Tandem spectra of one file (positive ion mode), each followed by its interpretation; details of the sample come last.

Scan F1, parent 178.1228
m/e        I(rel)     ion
178.1228   100        C11H16NO+ precursor
119.0493   79         C8H7O+ (loss of C3H9N)
91.0544    43         C7H7+ (loss of C4H9NO)
150.0551   8
109.0286   4
122.0603   4          C7H8NO+ (loss of C4H8)
150.0910   2
Result: Composition C11H16NO+; not identified further. tR 13.0 min.

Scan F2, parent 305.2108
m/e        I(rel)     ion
135.0806   100        C9H11O+
95.0493    92         C6H7O+
109.0649   67         C7H9O+
89.0599    55
305.2107   53         C19H29O3+ precursor
79.0545    47         C6H7+
273.1851   45         C18H25O2+ (loss of CH4O)
107.0856   44         C8H11+
131.0857   44         C10H11+
91.0543    43         C7H7+
93.0700    41         C7H9+
81.0702    37         C6H9+
105.0701   36         C8H9+
145.1015   34         C11H13+
Result: Composition C19H29O3+; not identified further. tR 13.0 min.
Structure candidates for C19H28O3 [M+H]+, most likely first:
- CCC#CCC1C(=O)C=CC1CCCCCCCC(=O)OC, p=0.10
- methyl 12-hexa-1,3-dienoxydodeca-6,9,11-trienoate, CCC=CC=COC=CC=CCC=CCCCCC(=O)OC, p=0.04
- none of these, p=0.86

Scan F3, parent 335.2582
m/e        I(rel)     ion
335.2585   100        C21H35O3+ precursor
81.0701    73         C6H9+
95.0857    67         C7H11+
93.0701    49         C7H9+
79.0545    35         C6H7+
107.0857   32         C8H11+
109.1014   32         C8H13+
121.1013   24         C9H13+
135.1170   19         C10H15+
91.0544    18         C7H7+
105.0700   16         C8H9+
119.0857   15         C9H11+
133.1014   13         C10H13+
149.1326   12         C11H17+
Result: Composition C21H35O3+; not identified further. tR 13.0 min.

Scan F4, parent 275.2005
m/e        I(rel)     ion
275.2006   100        C18H27O2+ precursor
257.1903   37         C18H25O+ (loss of H2O)
91.0544    30         C7H7+
81.0702    27         C6H9+
93.0700    26         C7H9+
119.0858   24         C9H11+
105.0701   22         C8H9+
125.0963   22         C8H13O+
177.1277   21         C12H17O+ (loss of C6H10O)
95.0493    20         C6H7O+
131.0857   20         C10H11+
95.0857    19         C7H11+
145.1014   18         C11H13+
79.0545    18         C6H7+
Result: Composition C18H27O2+; not identified further. tR 13.0 min.

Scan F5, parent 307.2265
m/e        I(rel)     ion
125.0963   100        C8H13O+
275.2004   51         C18H27O2+ (loss of CH4O)
307.2263   41         C19H31O3+ precursor
95.0856    33         C7H11+
81.0701    32         C6H9+
95.0493    32         C6H7O+
123.0806   26         C8H11O+
93.0701    24         C7H9+
177.1277   24         C12H17O+
151.1120   23         C10H15O+
91.0544    23         C7H7+
137.0963   21         C9H13O+
79.0545    21         C6H7+
81.0338    20         C5H5O+
Result: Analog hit: FA 18:3;O2 | [M+H-H2O]+ | delta +14.0157 | +CH2. (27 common, 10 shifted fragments) Ion formula C19H31O3+. Treat the relationship as a lead only. tR 13.0 min.

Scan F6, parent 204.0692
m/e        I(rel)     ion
204.0693   100        C8H14NO3S+ precursor
172.0429   13         C7H10NO2S+ (loss of CH4O)
162.0222   11         C5H8NO3S+ (loss of C3H6)
126.0551   10         C6H8NO2+ (loss of C2H6OS)
100.0216   7          C4H6NS+
84.0446    6          C4H6NO+
114.0551   6          C5H8NO2+ (loss of C3H6OS)
116.0166   6          C4H6NOS+ (loss of C4H8O2)
158.0637   6          C7H12NOS+ (loss of CH2O2)
140.0531   5          C7H10NS+ (loss of CH2O2 + H2O)
97.0285    5          C5H5O2+
145.0195   4
96.0445    4          C5H6NO+
82.0654    4          C5H8N+
Result: Composition C8H14NO3S+; not identified further. tR 13.1 min.

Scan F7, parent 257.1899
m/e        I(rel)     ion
257.1901   100        C18H25O+ precursor
145.1014   80         C11H13+
131.0858   34         C10H11+
229.1955   27         C17H25+ (loss of CO)
159.1171   20         C12H15+ (loss of C6H10O)
171.1170   16         C13H15+ (loss of C5H10O)
239.1800   16         C18H23+ (loss of H2O)
95.0856    14         C7H11+
143.0854   13         C11H11+
212.1287   13
117.0700   13         C9H9+
91.0545    12         C7H7+
119.0856   12         C9H11+
183.1166   12         C14H15+ (loss of C4H10O)
Result: Composition C18H25O+; not identified further. tR 13.1 min.

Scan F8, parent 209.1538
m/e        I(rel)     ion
83.0494    100        C5H7O+
117.9596   44
135.9703   24
93.0700    22         C7H9+
81.0701    20         C6H9+
107.0857   19         C8H11+
95.0857    19         C7H11+
121.1014   18         C9H13+ (loss of C4H8O2)
209.1530   13         C13H21O2+ precursor
79.0545    11         C6H7+
149.1326   10         C11H17+ (loss of C2H4O2)
163.1484   10         C12H19+ (loss of CH2O2)
118.9676   9
111.0805   9          C7H11O+ (loss of C6H10O)
Result: Composition C13H21O2+; not identified further. tR 13.1 min.

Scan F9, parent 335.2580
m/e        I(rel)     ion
335.2575   100        C21H35O3+ precursor
81.0701    65         C6H9+
95.0856    63         C7H11+
93.0700    42         C7H9+
79.0545    31         C6H7+
109.1013   30         C8H13+
107.0856   25         C8H11+
121.1013   21         C9H13+
135.1170   17         C10H15+
91.0544    16         C7H7+
119.0857   14         C9H11+
105.0700   13         C8H9+
133.1013   13         C10H13+
149.1327   11         C11H17+
Result: Composition C21H35O3+; not identified further. tR 13.1 min.

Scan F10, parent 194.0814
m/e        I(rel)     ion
135.0442   100        C8H7O2+ (loss of C2H5NO)
166.0865   64         C9H12NO2+ (loss of CO)
87.0442    50         C4H7O2+
108.0445   39         C6H6NO+ (loss of C4H6O2)
136.0759   37         C8H10NO+ (loss of C2H2O2)
194.0815   30         C10H12NO3+ precursor
148.0759   17         C9H10NO+ (loss of CH2O2)
80.0498    16         C5H6N+
107.0492   11         C7H7O+ (loss of C3H5NO2)
98.0602    9          C5H8NO+ (loss of C5H4O2)
120.0807   6          C8H10N+ (loss of C2H2O3)
164.0710   6          C9H10NO2+ (loss of CH2O)
176.0708   4          C10H10NO2+ (loss of H2O)
106.0653   4
Result: Composition C10H12NO3+; not identified further. tR 13.1 min.

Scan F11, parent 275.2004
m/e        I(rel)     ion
275.2005   100        C18H27O2+ precursor
105.0700   41         C8H9+
149.0964   34         C10H13O+
133.1014   30         C10H13+
119.0857   30         C9H11+
79.0545    26         C6H7+
91.0543    25         C7H7+
147.1171   25         C11H15+
107.0856   24         C8H11+
93.0700    20         C7H9+
81.0701    17         C6H9+
257.1902   15         C18H25O+ (loss of H2O)
145.1014   14         C11H13+
109.1013   14         C8H13+
Result: Composition C18H27O2+; not identified further. Class: Fatty Acyls. tR 13.2 min.

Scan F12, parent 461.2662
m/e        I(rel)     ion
335.2583   100        C21H35O3+
98.9843    79         H4O4P+
183.0421   67         C5H12O5P+
155.0107   51         C3H8O5P+
95.0857    46         C7H11+
81.0702    41         C6H9+
127.0157   36         C2H8O4P+
261.2215   31         C18H29O+
93.0699    24         C7H9+
107.0858   23         C8H11+
109.1015   20         C8H13+
79.0545    19         C6H7+
121.1012   18         C9H13+
243.2102   15         C18H27+
Result: Likely formula C23H41O7P ([M+H]+, ion C23H42O7P+). Class: Glycerophospholipids. tR 13.2 min.
Structure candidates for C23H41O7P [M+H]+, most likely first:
- CCC=CCC=CCC=CCCCCCCCC(=O)OCC(O)COP(=O)(O)OCC, p=0.43
- CCC=CCC=CCC=CCCCCCCCC(=O)OC(CO)COP(=O)(O)OCC (in silico), p=0.04
- none of these, p=0.53

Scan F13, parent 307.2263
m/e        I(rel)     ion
275.2005   100        C18H27O2+ (loss of CH4O)
107.0857   95         C8H11+
125.0963   86         C8H13O+
79.0545    85         C6H7+
149.0964   75         C10H13O+
93.0700    56         C7H9+
97.1013    56         C7H13+
81.0701    49         C6H9+
105.0700   48         C8H9+
203.1280   46
91.0544    43         C7H7+
133.1013   39         C10H13+
119.0856   38         C9H11+
121.1013   35         C9H13+
Result: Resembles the [M+H-2H2O]+ spectrum of FA 18:2;O3 (m/z 293.2111); the precursor differs by +CH2. (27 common, 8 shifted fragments) That gives C19H31O3+. Most simply one more CH2 (methylated form or homolog), position undetermined. The formula is firmer than the structure. tR 13.2 min.

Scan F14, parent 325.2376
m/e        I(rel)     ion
81.0701    100        C6H9+
95.0857    85         C7H11+
109.1013   40         C8H13+
125.0963   40         C8H13O+
93.0700    39         C7H9+
293.2116   33         C18H29O3+ (loss of CH4O)
275.2005   30         C18H27O2+ (loss of CH6O2)
79.0545    30         C6H7+
83.0858    26         C6H11+
91.0544    26         C7H7+
107.0857   26         C8H11+
121.1013   24         C9H13+
119.0857   21         C9H11+
105.0700   21         C8H9+
Result: Composition C19H33O4+; not identified further. tR 13.2 min.

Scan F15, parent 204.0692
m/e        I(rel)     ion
204.0693   100        C8H14NO3S+ precursor
126.0551   14         C6H8NO2+ (loss of C2H6OS)
172.0429   13         C7H10NO2S+ (loss of CH4O)
162.0222   11         C5H8NO3S+ (loss of C3H6)
84.0446    9          C4H6NO+
114.0551   9          C5H8NO2+ (loss of C3H6OS)
97.0285    6          C5H5O2+
100.0216   6          C4H6NS+
116.0166   6          C4H6NOS+ (loss of C4H8O2)
96.0444    6          C5H6NO+
140.0530   5          C7H10NS+ (loss of CH2O2 + H2O)
158.0637   5          C7H12NOS+ (loss of CH2O2)
145.0193   4
82.0654    4          C5H8N+
Result: Composition C8H14NO3S+; not identified further. tR 13.2 min.

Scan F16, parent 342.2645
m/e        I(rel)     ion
125.0963   100        C8H13O+
275.2005   27         C18H27O2+ (loss of CH9NO2)
81.0701    24         C6H9+
151.1121   19         C10H15O+
95.0857    18         C7H11+
97.1014    18         C7H13+
93.0699    16         C7H9+
79.0545    16         C6H7+
133.1014   15         C10H13+
137.0966   15         C9H13O+
177.1279   15         C12H17O+
109.1012   14         C8H13+
91.0544    12         C7H7+
119.0857   11         C9H11+
Result: Composition C19H36NO4+; not identified further. Class: Fatty Acyls. tR 13.2 min.

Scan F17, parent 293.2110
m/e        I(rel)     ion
81.0701    100        C6H9+
95.0856    85         C7H11+
109.1013   34         C8H13+
293.2116   18         C18H29O3+ precursor
123.1169   17         C9H15+
93.0700    17         C7H9+
79.0545    15         C6H7+
107.0857   14         C8H11+
121.1012   13         C9H13+
173.1327   10         C13H17+
131.0857   10         C10H11+
137.1326   9          C10H17+
135.1169   9          C10H15+
151.1120   9          C10H15O+
Result: Composition C18H29O3+; not identified further. Class: Fatty Acyls. tR 13.2 min.

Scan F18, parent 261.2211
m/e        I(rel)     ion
261.2213   100        C18H29O+ precursor
243.2108   71         C18H27+ (loss of H2O)
93.0700    34         C7H9+
107.0856   26         C8H11+
121.1012   25         C9H13+
81.0701    25         C6H9+
95.0856    23         C7H11+
145.1013   21         C11H13+
79.0545    21         C6H7+
135.1169   20         C10H15+
131.0856   20         C10H11+
149.1327   17         C11H17+
173.1326   16         C13H17+ (loss of C5H12O)
163.1482   15         C12H19+ (loss of C6H10O)
Result: Composition C18H29O+; not identified further. Class: Fatty Acyls. tR 13.3 min.

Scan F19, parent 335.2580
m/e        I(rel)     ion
335.2583   100        C21H35O3+ precursor
81.0701    75         C6H9+
95.0856    70         C7H11+
93.0700    50         C7H9+
79.0545    36         C6H7+
109.1013   35         C8H13+
107.0857   32         C8H11+
121.1013   26         C9H13+
135.1169   20         C10H15+
91.0544    19         C7H7+
105.0699   18         C8H9+
119.0858   16         C9H11+
133.1014   14         C10H13+
261.2216   13         C18H29O+ (loss of C3H6O2)
Result: Composition C21H35O3+; not identified further. tR 13.3 min.

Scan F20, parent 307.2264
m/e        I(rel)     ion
275.2004   100        C18H27O2+ (loss of CH4O)
307.2255   61         C19H31O3+ precursor
107.0857   58         C8H11+
125.0963   56         C8H13O+
81.0701    56         C6H9+
149.0963   49         C10H13O+
79.0546    43         C6H7+
93.0700    41         C7H9+
105.0699   41         C8H9+
109.1014   36         C8H13+
95.0856    35         C7H11+
97.1013    33         C7H13+
91.0543    32         C7H7+
133.1015   30         C10H13+
Result: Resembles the [M+H-2H2O]+ spectrum of FA 18:2;O3 (m/z 293.2111); the precursor differs by +CH2. (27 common, 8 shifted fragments) That gives C19H31O3+. Suggests one more CH2 (methylated form or homolog). The link is tentative. tR 13.3 min.

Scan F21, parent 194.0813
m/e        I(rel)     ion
135.0443   100        C8H7O2+ (loss of C2H5NO)
166.0866   76         C9H12NO2+ (loss of CO)
87.0443    64         C4H7O2+
108.0446   47         C6H6NO+ (loss of C4H6O2)
136.0759   46         C8H10NO+ (loss of C2H2O2)
194.0815   40         C10H12NO3+ precursor
148.0759   21         C9H10NO+ (loss of CH2O2)
80.0498    19         C5H6N+
107.0492   12         C7H7O+ (loss of C3H5NO2)
120.0810   10         C8H10N+ (loss of C2H2O3)
98.0602    9          C5H8NO+ (loss of C5H4O2)
164.0709   8          C9H10NO2+ (loss of CH2O)
176.0710   6          C10H10NO2+ (loss of H2O)
118.0653   5          C8H8N+ (loss of C2H4O3)
Result: Composition C10H12NO3+; not identified further. tR 13.3 min.

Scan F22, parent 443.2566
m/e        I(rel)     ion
109.1013   100        C8H13+
95.0856    79         C7H11+
107.0856   68         C8H11+
81.0701    66         C6H9+
135.1169   58         C10H15+
121.1012   50         C9H13+
93.0700    48         C7H9+
149.1327   45         C11H17+
183.0419   43         C5H12O5P+
127.1118   42         C8H15O+
155.0105   39         C3H8O5P+
123.1169   35         C9H15+
119.0857   34         C9H11+
98.9843    34         H4O4P+
Result: Composition C23H40O6P+; not identified further. This ion alone may not settle the call. tR 13.3 min.

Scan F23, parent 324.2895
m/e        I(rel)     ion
81.0702    100        C6H9+
95.0857    74         C7H11+
324.2914   65         C20H38NO2+ precursor
306.2422   57
93.0701    50         C7H9+
83.0856    47         C6H11+
109.1011   44         C8H13+
222.1499   43
79.0545    40         C6H7+
107.0859   33         C8H11+
204.1394   32
150.1284   31         C10H16N+
307.2622   30         C20H35O2+ (loss of NH3)
91.0544    24         C7H7+
Result: Composition C20H38NO2+; not identified further. tR 13.3 min.

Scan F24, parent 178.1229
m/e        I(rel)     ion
178.1228   100        C11H16NO+ precursor
119.0493   70         C8H7O+ (loss of C3H9N)
91.0544    40         C7H7+ (loss of C4H9NO)
150.0552   10
109.0286   4
122.0603   4          C7H8NO+ (loss of C4H8)
150.0914   3          C9H12NO+ (loss of C2H4)
128.9507   3
95.0493    3
146.9616   2
160.0760   2
Result: Composition C11H16NO+; not identified further. tR 13.4 min.

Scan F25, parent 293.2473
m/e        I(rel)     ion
81.0701    100        C6H9+
95.0856    97         C7H11+
109.1013   41         C8H13+
123.1170   21         C9H15+
293.2481   20         C19H33O2+ precursor
151.1120   17         C10H15O+
93.0700    17         C7H9+
107.0857   16         C8H11+
121.1013   16         C9H13+
79.0545    14         C6H7+
137.1326   14         C10H17+
173.1327   11
135.1171   11         C10H15+
131.0858   10         C10H11+
Result: Likely formula C19H32O2 ([M+H]+, ion C19H33O2+). Class: Fatty Acyls. tR 13.4 min.

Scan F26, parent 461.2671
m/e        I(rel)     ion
98.9843    100        H4O4P+
335.2581   96         C21H35O3+
95.0857    86         C7H11+
81.0701    81         C6H9+
183.0419   78         C5H12O5P+
109.1013   75         C8H13+
135.1171   56         C10H15+
121.1014   53         C9H13+
93.0701    49         C7H9+
155.0106   48         C3H8O5P+
107.0857   46         C8H11+
127.0157   46         C2H8O4P+
119.0858   32         C9H11+
261.2213   30         C18H29O+
Result: Likely formula C23H41O7P ([M+H]+, ion C23H42O7P+). Class: Glycerophospholipids. tR 13.4 min.
Structure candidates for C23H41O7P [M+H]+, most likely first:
- CCC=CCC=CCC=CCCCCCCCC(=O)OCC(O)COP(=O)(O)OCC, p=0.43
- CCC=CCC=CCC=CCCCCCCCC(=O)OC(CO)COP(=O)(O)OCC (in silico), p=0.04
- none of these, p=0.53

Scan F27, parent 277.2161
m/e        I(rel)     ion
93.0700    100        C7H9+
277.2160   89         C18H29O2+ precursor
135.1169   68         C10H15+
107.0856   62         C8H11+
79.0545    57         C6H7+
121.1013   56         C9H13+
81.0701    53         C6H9+
179.1432   43         C12H19O+ (loss of C6H10O)
95.0856    40         C7H11+
71.0859    27         C5H11+
91.0543    26         C7H7+
105.0700   22         C8H9+
149.1327   21         C11H17+
99.0805    18         C6H11O+
Result: Composition C18H29O2+; not identified further. tR 13.4 min.

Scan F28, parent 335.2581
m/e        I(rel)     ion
335.2583   100        C21H35O3+ precursor
81.0701    70         C6H9+
95.0856    65         C7H11+
93.0700    45         C7H9+
79.0545    32         C6H7+
107.0856   30         C8H11+
109.1013   29         C8H13+
121.1013   24         C9H13+
135.1169   19         C10H15+
91.0543    15         C7H7+
119.0857   14         C9H11+
105.0701   14         C8H9+
123.1169   12         C9H15+
149.1326   11         C11H17+
Result: Composition C21H35O3+; not identified further. tR 13.4 min.

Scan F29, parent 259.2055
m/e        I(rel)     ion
259.2057   100        C18H27O+ precursor
105.0700   29         C8H9+
241.1953   29         C18H25+ (loss of H2O)
91.0543    19         C7H7+
161.1327   18         C12H17+ (loss of C6H10O)
147.1171   18         C11H15+
119.0857   17         C9H11+
93.0700    17         C7H9+
131.0857   16         C10H11+
171.1170   16         C13H15+ (loss of C5H12O)
157.1015   16         C12H13+
143.0857   15         C11H11+
133.1013   15         C10H13+
81.0702    14         C6H9+
Result: Composition C18H27O+; not identified further. Class: Fatty Acyls. tR 13.5 min.

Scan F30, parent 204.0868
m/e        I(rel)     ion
126.0551   100        C6H8NO2+ (loss of C2H6O3)
84.0446    63         C4H6NO+
204.0873   60         C8H14NO5+ precursor
114.0551   59         C5H8NO2+ (loss of C3H6O3)
172.0429   41
97.0286    38         C5H5O2+
96.0445    34         C5H6NO+
162.0222   32
168.0657   18         C8H10NO3+ (loss of 2 H2O)
144.0657   18         C6H10NO3+ (loss of C2H4O2)
158.0637   17
100.0216   17
116.0166   16
145.0193   14
Result: Composition C8H14NO5+; not identified further. tR 13.5 min.
Structure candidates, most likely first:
- CC1=NC2C(O1)OC(CO)C(O)C2O as [M+H]+, p=0.20
- N-acetylglucosamine, CC(=O)NC1C(O)OC(CO)C(O)C1O as [M+H-H2O]+, p=0.05
- none of these, p=0.75

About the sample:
Source: Solanum lycopersicum
Instrument: Q Exactive
Extract: methanol-water (1:1)
Method: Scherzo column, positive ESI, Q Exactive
Material: Skin
Study: Tomato Endophyte Positive Mode
Keywords: Tomato, Endophyte
